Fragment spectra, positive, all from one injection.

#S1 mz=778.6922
85.1009 : 68 "C6H13+"
87.0439 : 110 "C4H7O2+"
87.8697 : 46
89.0594 : 651
90.0627 : 83
95.0852 : 144 "C7H11+"
97.1010 : 94 "C7H13+"
106.9478 : 66
109.1010 : 141 "C8H13+"
111.1162 : 66 "C8H15+"
121.1010 : 152 "C9H13+"
133.0856 : 581
135.1168 : 85 "C10H15+"
177.1118 : 348
200.9469 : 114
425.9709 : 121
479.4093 : 259 "C30H55O4+"
481.4263 : 279
507.4401 : 999 "C32H59O4+"
519.4409 : 371 "C33H59O4+"
535.4715 : 757 "C34H63O4+"
547.4712 : 286 "C35H63O4+"
563.4960 : 123
575.5035 : 261 "C37H67O4+"
767.6906 : 109
Assignment: Ion C48H92NO6+, likely [M+NH4]+ of C48H88O6; structure open. Likely class: Glycerolipids. Confidence 0.95. Retention 666 s. CE 35.

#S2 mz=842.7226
93.0696 : 67 "C7H9+"
95.0852 : 135 "C7H11+"
97.1009 : 33
107.0852 : 51 "C8H11+"
109.1009 : 94 "C8H13+"
121.1009 : 90 "C9H13+"
123.1166 : 37
133.1009 : 24
135.1165 : 76 "C10H15+"
137.1322 : 20
149.1322 : 40
161.1321 : 21
163.1478 : 20
209.1897 : 25
237.2211 : 28
261.2212 : 60 "C18H29O+"
263.2366 : 45 "C18H31O+"
283.2263 : 24
311.2582 : 23
317.2473 : 21
337.2738 : 27
543.4407 : 117 "C35H59O4+"
545.4565 : 999 "C35H61O4+"
547.4721 : 436 "C35H63O4+"
571.4719 : 566 "C37H63O4+"
573.4866 : 26
599.5033 : 518 "C39H67O4+"
601.5184 : 25
807.6851 : 24
825.6964 : 96 "C53H93O6+ (NH3 lost)"
Assignment: [M+NH4]+ of TG 50:5, C53H92O6 (rule-based lipid annotation). Only the total of carbons and double bonds is known. Retention 666 s. CE 35.

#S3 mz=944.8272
95.0852 : 54 "C7H11+"
107.0852 : 24
109.1009 : 32
121.1008 : 65 "C9H13+"
135.1166 : 43 "C10H15+"
149.1324 : 24
161.1324 : 21
163.1481 : 21
179.1428 : 70 "C12H19O+"
233.2261 : 44 "C17H29+"
243.2103 : 34
261.2208 : 55 "C18H29O+"
265.2523 : 24
277.2159 : 147 "C18H29O2+"
295.2266 : 22
339.2895 : 62 "C21H39O3+"
599.5033 : 84 "C39H67O4+"
601.5185 : 44 "C39H69O4+"
603.5344 : 344 "C39H71O4+"
605.5500 : 189 "C39H73O4+"
615.4980 : 240 "C39H67O5+"
617.5135 : 999 "C39H69O5+"
627.5336 : 60 "C41H71O4+"
631.5657 : 100 "C41H75O4+"
643.5290 : 31
645.5412 : 31
891.7795 : 26
909.7901 : 88 "C59H105O6+ (H2O + NH3 lost)"
944.8241 : 144 "precursor"
Assignment: Tentative composition C59H110NO7+. Retention 667 s. CE 35.

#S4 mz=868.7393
91.0541 : 43 "C7H7+"
93.0696 : 100 "C7H9+"
95.0853 : 270 "C7H11+"
97.1009 : 35
107.0851 : 76 "C8H11+"
107.8589 : 40
109.1009 : 231 "C8H13+"
111.9189 : 38
121.1010 : 170 "C9H13+"
123.1168 : 50 "C9H15+"
127.0750 : 48 "C7H11O2+"
131.9358 : 48
133.1007 : 49 "C10H13+"
135.1164 : 57 "C10H15+"
138.1285 : 47
287.6839 : 63
311.2562 : 83 "C19H35O3+"
313.0026 : 67
465.3600 : 72
467.3749 : 140 "C31H49NO2+•"
493.3903 : 145 "C33H51NO2+•"
521.4587 : 95
549.4863 : 142 "C35H65O4+"
551.5021 : 484 "C35H67O4+"
569.4031 : 74
571.4717 : 448 "C37H63O4+"
573.4874 : 369 "C37H65O4+"
576.5050 : 77
577.5178 : 999 "C37H69O4+"
579.5280 : 201
597.4879 : 341 "C39H65O4+"
599.5038 : 126 "C39H67O4+"
605.5514 : 126
851.7131 : 92 "C55H95O6+ (NH3 lost)"
Assignment: triacylglycerol; TG 52:6; C55H94O6; [M+NH4]+. Retention 667 s. CE 35.

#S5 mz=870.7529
93.0698 : 154 "C7H9+"
94.1204 : 125
95.0853 : 601 "C7H11+"
97.1008 : 167 "C7H13+"
108.0183 : 126
109.1009 : 540 "C8H13+"
118.8342 : 173
123.1169 : 204 "C9H15+"
171.0301 : 215
171.2186 : 224
171.8956 : 223
183.8559 : 226
185.1077 : 250
220.7677 : 254
266.2938 : 267
468.3784 : 341
504.0685 : 285
522.6852 : 278
523.4722 : 888 "C33H63O4+"
524.4761 : 793
552.5093 : 472
564.5064 : 333
573.4814 : 295
589.4792 : 412 "C37H65O5+"
601.5182 : 367 "C39H69O4+"
615.4950 : 999 "C39H67O5+"
674.5536 : 356
695.6039 : 512
854.6978 : 402
Assignment: Ion formula C55H100NO6+; adduct and structure open. Likely class: Glycerolipids. Confidence 0.95. Retention 668 s. CE 35.

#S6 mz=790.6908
89.0596 : 32
93.0698 : 46 "C7H9+"
95.0853 : 216 "C7H11+"
97.1009 : 61 "C7H13+"
107.0854 : 63 "C8H11+"
109.1010 : 111 "C8H13+"
111.1164 : 35
119.0854 : 46 "C9H11+"
121.1009 : 127 "C9H13+"
123.1166 : 82 "C9H15+"
133.0856 : 42
135.1165 : 83 "C10H15+"
149.1322 : 56 "C11H17+"
151.1477 : 28
163.1481 : 59 "C12H19+"
239.2374 : 38
257.2100 : 29
261.2207 : 46 "C18H29O+"
263.2368 : 41 "C18H31O+"
265.2524 : 29
313.2746 : 66
339.2897 : 28
467.4105 : 31
491.4100 : 376 "C31H55O4+"
493.4256 : 727 "C31H57O4+"
495.4407 : 237 "C31H59O4+"
517.4252 : 999 "C33H57O4+"
519.4410 : 470 "C33H59O4+"
521.4564 : 126 "C33H61O4+"
545.4560 : 264 "C35H61O4+"
547.4722 : 226 "C35H63O4+"
573.4875 : 352 "C37H65O4+"
575.5032 : 963 "C37H67O4+"
577.5178 : 85 "C37H69O4+"
601.5159 : 34
603.5353 : 101 "C39H71O4+ (C10H21NO2 lost)"
Assignment: Level 3: TG 46:3 | C49H88O6 | [M+NH4]+. Retention 669 s. CE 35.

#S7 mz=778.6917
89.0594 : 166
93.0695 : 42 "C7H9+"
95.0853 : 225 "C7H11+"
97.1010 : 72 "C7H13+"
109.1008 : 132 "C8H13+"
111.1167 : 47 "C8H15+"
121.1009 : 73 "C9H13+"
123.1165 : 48 "C9H15+"
133.0855 : 160
135.1165 : 102 "C10H15+"
149.1323 : 51 "C11H17+"
177.1119 : 98
237.2214 : 70 "C16H29O+"
420.1810 : 38
479.4097 : 372 "C30H55O4+"
481.4250 : 501 "C30H57O4+"
491.4097 : 232 "C31H55O4+"
493.4253 : 367 "C31H57O4+"
504.9835 : 35
505.4268 : 64
507.4406 : 999 "C32H59O4+"
519.4406 : 611 "C33H59O4+"
521.4569 : 72 "C33H61O4+"
523.5272 : 42
524.5304 : 50
533.4558 : 115 "C34H61O4+"
535.4713 : 368 "C34H63O4+"
547.4723 : 212 "C35H63O4+"
561.4869 : 568 "C36H65O4+"
563.5027 : 235 "C36H67O4+"
575.5038 : 110 "C37H67O4+"
589.5165 : 59 "C38H69O4+ (C10H23NO2 lost)"
649.2379 : 37
734.0479 : 36
747.9820 : 34
761.6631 : 35
Assignment: Ion C48H92NO6+, likely [M+NH4]+ of C48H88O6; structure open. Likely class: Glycerolipids. Confidence 0.96. Retention 669 s. CE 35.

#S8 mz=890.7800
93.0697 : 50 "C7H9+"
95.0853 : 178 "C7H11+"
97.1009 : 37
105.0696 : 27
107.0853 : 44 "C8H11+"
109.1009 : 112 "C8H13+"
121.1009 : 78 "C9H13+"
123.1166 : 50 "C9H15+"
133.1010 : 29
135.1165 : 91 "C10H15+"
147.1166 : 31
149.1322 : 54 "C11H17+"
163.1479 : 36
169.1219 : 35
233.2264 : 28
239.2363 : 27
243.2105 : 51 "C18H27+"
261.2212 : 98 "C18H29O+"
265.2525 : 49 "C18H33O+"
277.2159 : 74 "C18H29O2+"
279.2317 : 140 "C18H31O2+"
313.2734 : 51 "C19H37O3+"
339.2896 : 57 "C21H39O3+"
467.3747 : 37
493.3890 : 40 "C30H53O5+"
573.4872 : 123 "C37H65O4+"
575.5031 : 91 "C37H67O4+"
577.5187 : 999 "C37H69O4+"
579.5345 : 27
589.4819 : 93 "C37H65O5+"
591.4981 : 670 "C37H67O5+"
599.5038 : 89
603.5344 : 77 "C39H71O4+"
617.5135 : 912 "C39H69O5+"
747.6113 : 27
855.7419 : 33
Assignment: Ion C55H104NO7+, likely [M+NH4]+ of C55H100O7; structure open. Likely class: Glycerolipids. Confidence 0.98. Retention 670 s. CE 35.

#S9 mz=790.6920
89.0592 : 176
93.0694 : 155 "C7H9+"
95.0850 : 296 "C7H11+"
97.1006 : 112 "C7H13+"
107.0850 : 102 "C8H11+"
109.1006 : 171 "C8H13+"
119.0852 : 53 "C9H11+"
121.1006 : 208 "C9H13+"
123.1163 : 69 "C9H15+"
133.0854 : 241
133.1008 : 51 "C10H13+"
135.1161 : 171 "C10H15+"
149.1319 : 66 "C11H17+"
163.1474 : 96 "C12H19+"
177.1116 : 94
237.2212 : 62 "C16H29O+"
261.2203 : 102 "C18H29O+"
263.2360 : 64 "C18H31O+"
285.2426 : 58 "C17H33O3+"
311.2573 : 89 "C19H35O3+"
313.2726 : 101 "C19H37O3+"
491.4096 : 759 "C31H55O4+"
493.4253 : 780 "C31H57O4+"
495.4409 : 512 "C31H59O4+"
517.4251 : 999 "C33H57O4+"
519.4407 : 681 "C33H59O4+"
521.4564 : 217 "C33H61O4+"
545.4564 : 345 "C35H61O4+"
547.4719 : 323 "C35H63O4+"
549.4879 : 213 "C35H65O4+"
573.4875 : 430 "C37H65O4+"
575.5029 : 939 "C37H67O4+"
577.5195 : 116 "C37H69O4+"
603.5345 : 189 "C39H71O4+ (C10H21NO2 lost)"
773.5628 : 106
773.6661 : 62 "C49H89O6+ (NH3 lost)"
Assignment: Level 3: TG 46:3 | C49H88O6 | [M+NH4]+. Retention 672 s. CE 35.

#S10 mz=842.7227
91.0540 : 32
93.0696 : 99 "C7H9+"
95.0852 : 177 "C7H11+"
97.1009 : 43 "C7H13+"
105.0696 : 34
107.0852 : 73 "C8H11+"
109.1009 : 119 "C8H13+"
119.0852 : 38
121.1009 : 141 "C9H13+"
123.1165 : 50 "C9H15+"
133.1008 : 50 "C10H13+"
135.1165 : 110 "C10H15+"
137.1323 : 36
147.1166 : 26
149.1322 : 47 "C11H17+"
161.1320 : 30
163.1479 : 36
237.2211 : 43 "C16H29O+"
243.2104 : 44 "C18H27+"
261.2209 : 126 "C18H29O+"
263.2367 : 40 "C18H31O+"
311.2579 : 53 "C19H35O3+"
317.2473 : 39
337.2736 : 29
519.4404 : 54 "C33H59O4+"
543.4406 : 272 "C35H59O4+"
545.4565 : 654 "C35H61O4+"
547.4720 : 999 "C35H63O4+"
571.4716 : 646 "C37H63O4+"
573.4875 : 94 "C37H65O4+"
575.5036 : 29
597.4877 : 313 "C39H65O4+"
599.5032 : 280 "C39H67O4+"
625.5203 : 30
807.6846 : 30
825.6961 : 94 "C53H93O6+ (NH3 lost)"
Assignment: Lipid: TG 50:5 (C53H92O6, [M+NH4]+). Retention 672 s. CE 35.

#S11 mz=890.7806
93.0697 : 49
95.0854 : 160 "C7H11+"
97.1010 : 32
107.0854 : 48
109.1010 : 115 "C8H13+"
121.1010 : 66 "C9H13+"
123.1166 : 50
135.1167 : 69 "C10H15+"
137.1324 : 29
149.1323 : 39
163.1481 : 34
169.1220 : 64
239.2366 : 22 "C16H31O+"
243.2107 : 25 "C18H27+"
247.2417 : 20
261.2211 : 95 "C18H29O+"
265.2527 : 43 "C18H33O+"
277.2160 : 63
279.2318 : 108 "C18H31O2+"
313.2733 : 40 "C19H37O3+"
339.2897 : 41 "C21H39O3+"
467.3733 : 43
493.3886 : 57
573.4875 : 97 "C37H65O4+"
575.5025 : 33 "C37H67O4+"
577.5181 : 999 "C37H69O4+"
579.5319 : 33
589.4816 : 67
591.4975 : 644 "C37H67O5+"
599.5025 : 105
603.5338 : 91 "C39H71O4+"
617.5130 : 971 "C39H69O5+"
619.5276 : 22 "C39H71O5+"
747.6107 : 25
855.7422 : 35
Assignment: Tentative: TG 52:3;O (C55H100O7, [M+NH4]+). Compound class: triacylglycerol. Retention 673 s. CE 35.

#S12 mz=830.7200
89.0439 : 80
95.0855 : 206 "C7H11+"
107.0019 : 104
107.0850 : 108 "C8H11+"
115.1383 : 116
121.1012 : 124 "C9H13+"
387.2591 : 155
476.5294 : 185
533.4564 : 999 "C34H61O4+"
545.4554 : 308 "C35H61O4+"
559.4706 : 495 "C36H63O4+"
573.4857 : 359 "C37H65O4+"
599.5011 : 206 "C39H67O4+"
Assignment: Lipid: TG 49:4 (C52H92O6, [M+NH4]+). Retention 674 s. CE 35.

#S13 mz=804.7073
89.0594 : 21
93.0695 : 60 "C7H9+"
95.0851 : 158 "C7H11+"
97.1008 : 83 "C7H13+"
107.0851 : 52 "C8H11+"
109.1008 : 116 "C8H13+"
111.1164 : 24
121.1008 : 143 "C9H13+"
123.1165 : 65 "C9H15+"
133.0856 : 23
135.1164 : 124 "C10H15+"
137.1319 : 29
149.1321 : 50 "C11H17+"
209.1896 : 27
219.2101 : 29
237.2207 : 51 "C16H29O+"
251.2370 : 41 "C17H31O+"
263.2363 : 49 "C18H31O+"
311.2579 : 39
325.2740 : 27
505.4254 : 432 "C32H57O4+"
507.4405 : 506 "C32H59O4+"
517.4250 : 36
519.4407 : 795 "C33H59O4+"
519.4861 : 23
533.4561 : 999 "C34H61O4+"
545.4565 : 157 "C35H61O4+"
547.4719 : 256 "C35H63O4+"
559.4725 : 57 "C36H63O4+"
561.4871 : 594 "C36H65O4+"
573.4879 : 64 "C37H65O4+"
575.5032 : 137 "C37H67O4+"
587.5029 : 250 "C38H67O4+"
589.5190 : 132 "C38H69O4+"
601.5192 : 47 "C39H69O4+"
787.6815 : 29
Assignment: Lipid: TG 47:3 (C50H90O6, [M+NH4]+). Retention 674 s. CE 35.

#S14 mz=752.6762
85.1009 : 64 "C6H13+"
93.0697 : 35
95.0852 : 258 "C7H11+"
97.1009 : 56 "C7H13+"
107.0853 : 38
109.1008 : 164 "C8H13+"
111.1165 : 36
121.1009 : 69 "C9H13+"
123.1165 : 53 "C9H15+"
135.1165 : 94 "C10H15+"
137.1322 : 39
227.2005 : 52 "C14H27O2+"
265.2522 : 55 "C18H33O+"
380.6871 : 32
439.3771 : 44 "C27H51O4+"
451.3786 : 279 "C28H51O4+"
453.3939 : 717 "C28H53O4+"
465.3934 : 230 "C29H53O4+"
465.7067 : 39
467.4096 : 328 "C29H55O4+"
479.4095 : 999 "C30H55O4+"
479.4492 : 39
481.4251 : 293 "C30H57O4+"
493.4251 : 521 "C31H57O4+"
495.4404 : 107 "C31H59O4+"
507.4406 : 424 "C32H59O4+"
509.4563 : 178 "C32H61O4+"
521.4568 : 150 "C33H61O4+"
523.4730 : 47 "C33H63O4+"
535.4718 : 585 "C34H63O4+"
537.4877 : 182 "C34H65O4+"
549.4871 : 87 "C35H65O4+"
563.5031 : 166 "C36H67O4+ (C10H23NO2 lost)"
577.5184 : 415 "C37H69O4+ (C9H21NO2 lost)"
591.5353 : 125 "C38H71O4+ (C8H19NO2 lost)"
605.5505 : 181 "C39H73O4+ (C7H17NO2 lost)"
Assignment: triacylglycerol; TG 43:1; C46H86O6; [M+NH4]+. Retention 675 s. CE 35.

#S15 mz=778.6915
85.1010 : 62 "C6H13+"
89.0595 : 65
93.0696 : 88 "C7H9+"
95.0853 : 313 "C7H11+"
97.1010 : 115 "C7H13+"
107.0853 : 63 "C8H11+"
109.1009 : 170 "C8H13+"
111.1168 : 55 "C8H15+"
121.1010 : 180 "C9H13+"
123.1166 : 80 "C9H15+"
133.0857 : 54
135.1166 : 116 "C10H15+"
149.1323 : 67 "C11H17+"
237.2211 : 42 "C16H29O+"
313.2737 : 36
451.3779 : 37
465.3943 : 53 "C29H53O4+"
479.4099 : 960 "C30H55O4+"
481.4254 : 545 "C30H57O4+"
491.4096 : 103 "C31H55O4+"
493.4258 : 574 "C31H57O4+"
505.4255 : 525 "C32H57O4+"
507.3979 : 54
507.4409 : 999 "C32H59O4+"
519.4408 : 885 "C33H59O4+"
521.4563 : 206 "C33H61O4+"
533.4565 : 340 "C34H61O4+"
535.4721 : 470 "C34H63O4+"
547.4725 : 167 "C35H63O4+"
549.4878 : 158 "C35H65O4+"
561.4874 : 792 "C36H65O4+"
563.5030 : 397 "C36H67O4+"
575.5032 : 161 "C37H67O4+"
577.5186 : 106 "C37H69O4+"
589.5182 : 80 "C38H69O4+ (C10H23NO2 lost)"
603.5349 : 156 "C39H71O4+ (C9H21NO2 lost)"
Assignment: triacylglycerol; TG 45:2; C48H88O6; [M+NH4]+. Retention 675 s. CE 35.

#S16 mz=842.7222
91.0539 : 51 "C7H7+"
93.0696 : 129 "C7H9+"
95.0852 : 156 "C7H11+"
97.1009 : 45 "C7H13+"
107.0852 : 90 "C8H11+"
109.1008 : 131 "C8H13+"
121.1008 : 149 "C9H13+"
123.1164 : 58 "C9H15+"
135.1165 : 127 "C10H15+"
149.1322 : 70 "C11H17+"
161.1320 : 43 "C12H17+"
163.1479 : 51 "C12H19+"
173.1325 : 43 "C13H17+"
237.2211 : 44 "C16H29O+"
243.2103 : 103 "C18H27+"
261.2211 : 131 "C18H29O+"
263.2367 : 48 "C18H31O+"
311.2578 : 101 "C19H35O3+"
337.2739 : 60 "C21H37O3+"
339.2889 : 54 "C21H39O3+"
493.4250 : 87 "C31H57O4+"
519.4397 : 54 "C33H59O4+"
521.4565 : 91 "C33H61O4+"
543.4404 : 290 "C35H59O4+"
545.4561 : 570 "C35H61O4+"
547.4716 : 999 "C35H63O4+"
569.4564 : 99 "C37H61O4+"
571.4714 : 515 "C37H63O4+"
573.4874 : 148 "C37H65O4+"
575.5024 : 83 "C37H67O4+"
597.4869 : 361 "C39H65O4+"
599.5030 : 241 "C39H67O4+"
601.5175 : 102 "C39H69O4+"
625.5196 : 59 "C41H69O4+"
807.6839 : 42 "C53H91O5+ (H2O + NH3 lost)"
825.6954 : 116 "C53H93O6+ (NH3 lost)"
Assignment: Level 3: TG 50:5 | C53H92O6 | [M+NH4]+. Retention 676 s. CE 35.

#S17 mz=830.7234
93.0696 : 69 "C7H9+"
95.0852 : 201 "C7H11+"
97.1010 : 53 "C7H13+"
107.0852 : 65 "C8H11+"
109.1008 : 121 "C8H13+"
121.1008 : 138 "C9H13+"
123.1165 : 62 "C9H15+"
133.1008 : 23
135.1164 : 102 "C10H15+"
137.1319 : 26
149.1326 : 39
163.1479 : 28
175.1481 : 24
191.1792 : 25
209.1901 : 34
237.2213 : 25
251.2359 : 27
263.2367 : 30
311.2570 : 34
337.2729 : 27
485.4344 : 25
531.4402 : 174 "C34H59O4+"
533.4561 : 999 "C34H61O4+"
535.4720 : 102 "C34H63O4+"
545.4563 : 523 "C35H61O4+"
547.4729 : 58 "C35H63O4+"
559.4714 : 532 "C36H63O4+"
571.4730 : 23
573.4869 : 310 "C37H65O4+"
575.5035 : 47 "C37H67O4+"
587.5029 : 440 "C38H67O4+"
599.5025 : 24
601.5186 : 110 "C39H69O4+"
772.7734 : 24
801.6774 : 26
813.6973 : 82 "C52H93O6+ (NH3 lost)"
Assignment: Lipid: TG 49:4 (C52H92O6, [M+NH4]+). Sum composition; the individual chains are not resolved. Retention 677 s. CE 35.

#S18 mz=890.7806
93.0693 : 44 "C7H9+"
95.0850 : 138 "C7H11+"
97.1006 : 39
107.0850 : 44 "C8H11+"
109.1006 : 94 "C8H13+"
121.1006 : 84 "C9H13+"
123.1163 : 35
135.1162 : 82 "C10H15+"
137.1321 : 23
149.1319 : 32
169.1215 : 29
183.1373 : 27
233.2257 : 50 "C17H29+"
239.2358 : 24
243.2100 : 38
261.2206 : 76 "C18H29O+"
265.2518 : 45 "C18H33O+"
277.2155 : 33
279.2310 : 53 "C18H31O2+"
313.2729 : 41 "C19H37O3+"
339.2891 : 64 "C21H39O3+"
467.3739 : 35
493.3893 : 31
573.4868 : 72 "C37H65O4+"
575.5032 : 116 "C37H67O4+"
577.5185 : 969 "C37H69O4+"
579.5344 : 31
589.4825 : 98 "C37H65O5+"
591.4979 : 587 "C37H67O5+"
599.5038 : 80
601.5190 : 54 "C39H69O4+"
603.5345 : 119 "C39H71O4+"
617.5135 : 999 "C39H69O5+"
617.5735 : 24
619.5308 : 21
855.7444 : 35
Assignment: Ion C55H104NO7+, likely [M+NH4]+ of C55H100O7; structure open. Likely class: Glycerolipids. Confidence 0.99. Retention 677 s. CE 35.

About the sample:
Species: Homo sapiens
Acquired on: Obitrap ID-X Tribrid
Time: 2-10 days (fresh, pre-placement)
Decomposition stage: Fresh
Material: tibial bone
Clinical group: deceased body donor
Method: reversed-phase C18, positive ESI, lipidomics
Data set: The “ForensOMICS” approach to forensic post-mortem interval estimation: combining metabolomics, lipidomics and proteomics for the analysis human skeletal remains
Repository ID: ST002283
